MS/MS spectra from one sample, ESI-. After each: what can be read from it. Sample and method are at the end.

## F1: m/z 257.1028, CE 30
59.0143:60[C2H3O2-] 87.0088:84[C3H3O3-] 114.0602:47 164.1106:45 257.1042:100[C12H17O6- (precursor)]
Interpretation: The ion is C12H17O6-. Confidence 0.92. tR 20.5 min.

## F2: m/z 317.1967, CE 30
57.0090:24 59.0138:100[C2H3O2-] 87.0089:48[C3H3O3-] 99.0453:75[C5H7O2-]
Interpretation: The ion is C16H29O6-. Confidence 0.94. tR 20.6 min.

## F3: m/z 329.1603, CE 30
59.0138:100[C2H3O2-] 77.9408:25 97.0650:28[C6H9O-] 143.0716:39[C7H11O3-] 329.1614:61[C16H25O7- (precursor)]
Interpretation: The ion is C16H25O7-. Confidence 0.91. tR 20.5 min.

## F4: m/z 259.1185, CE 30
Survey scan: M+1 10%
53.0235:21 57.0343:18[C3H5O-] 59.0136:41[C2H3O2-] 87.0084:79[C3H3O3-] 99.0458:22[C5H7O2-] 111.0804:24 121.0296:93[C7H5O2-] 143.0717:22[C7H11O3-] 259.1192:100[C12H19O6- (precursor)]
Interpretation: The ion is C12H19O6-. Confidence 0.97. tR 20.6 min.

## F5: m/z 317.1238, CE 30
57.0345:29[C3H5O-] 59.0138:100[C2H3O2-] 72.9370:27 73.9698:24 87.0089:54[C3H3O3-] 99.0448:35[C5H7O2-] 116.9646:24 249.9587:26
Interpretation: The ion is C14H21O8-. Confidence 0.95. tR 20.5 min.

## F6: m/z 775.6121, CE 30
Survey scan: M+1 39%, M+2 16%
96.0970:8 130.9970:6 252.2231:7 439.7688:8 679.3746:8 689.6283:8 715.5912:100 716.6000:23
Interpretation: Unassigned. tR 20.5 min.

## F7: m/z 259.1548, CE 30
57.0347:21[C3H5O-] 59.0139:53[C2H3O2-] 87.0085:81[C3H3O3-] 111.0817:19[C7H11O-] 113.0608:14[C6H9O2-] 121.0294:100[C7H5O2-] 143.0709:23[C7H11O3-] 156.1073:15 259.1528:34[C13H23O5- (precursor)]
Interpretation: The ion is C13H23O5-. Confidence 1.00. tR 20.6 min.

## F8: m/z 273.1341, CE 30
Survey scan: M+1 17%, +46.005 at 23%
57.0346:17[C3H5O-] 59.0138:70[C2H3O2-] 71.0138:4[C3H3O2-] 73.0294:12[C3H5O2-] 85.0296:4[C4H5O2-] 87.0086:43[C3H3O3-] 87.0449:8[C4H7O2-] 97.0657:13[C6H9O-] 99.0452:9[C5H7O2-] 101.0247:5[C4H5O3-] 113.0607:12[C6H9O2-] 125.0611:6[C7H9O2-] 125.0976:5[C8H13O-] 127.0404:6[C6H7O3-] 129.0554:9[C6H9O3-] 137.0607:4[C8H9O2-] 139.0769:6[C8H11O2-] 143.0712:12[C7H11O3-] 169.0868:11[C9H13O3-] 185.0821:4[C9H13O4- loss of C4H8O2] 199.0979:4[C10H15O4- loss of C3H6O2] 203.9731:12 211.1348:5[C12H19O3- loss of CH2O3] 213.0769:41[C10H13O5- loss of C3H8O] 213.1501:10 240.8703:26 255.1238:10[C13H19O5- loss of H2O] 273.1353:100[C13H21O6- (precursor)]
Interpretation: Ion formula probably C13H21O6-. Confidence 0.75. tR 20.6 min.

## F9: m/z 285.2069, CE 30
59.0139:100[C2H3O2-] 87.0090:16[C3H3O3-] 114.8794:12 121.0290:16[C7H5O2-] 201.9813:12 220.1524:15 285.2079:47[C16H29O4- (precursor)]
Interpretation: The ion is C16H29O4-. Confidence 1.00. tR 20.6 min.

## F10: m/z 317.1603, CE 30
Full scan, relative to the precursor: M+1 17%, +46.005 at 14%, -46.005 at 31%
59.0139:100[C2H3O2-] 73.0957:25 99.0446:55[C5H7O2-] 257.1392:39[C13H21O5- loss of C2H4O2] 317.1617:58[C15H25O7- (precursor)]
Interpretation: The ion is C15H25O7-. Confidence 0.94. tR 20.6 min.

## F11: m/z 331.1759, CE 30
59.0139:100[C2H3O2-] 87.0090:10[C3H3O3-] 101.0247:11[C4H5O3-] 243.9411:9 271.1197:22
Interpretation: The ion is C16H27O7-. Confidence 0.98. tR 20.6 min.

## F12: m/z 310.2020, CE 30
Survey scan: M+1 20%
52.0553:13 65.0186:14 98.0245:100[C4H4NO2-] 107.0696:12 266.2134:18[C16H28NO2- loss of CO2]
Interpretation: The ion is C17H28NO4-. Confidence 0.93. tR 20.5 min.

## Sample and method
Sample origin: Caenorhabditis elegans
Mass spectrometer: Thermo Orbitrap ID-X Tribrid
Time: day 1 adult
Genotype: wild type
Material: whole worms (day 1 adults)
Method: negative mode lipidomics, C18
Medium: NGM plates with OP50, 51 mM NaCl
Sample: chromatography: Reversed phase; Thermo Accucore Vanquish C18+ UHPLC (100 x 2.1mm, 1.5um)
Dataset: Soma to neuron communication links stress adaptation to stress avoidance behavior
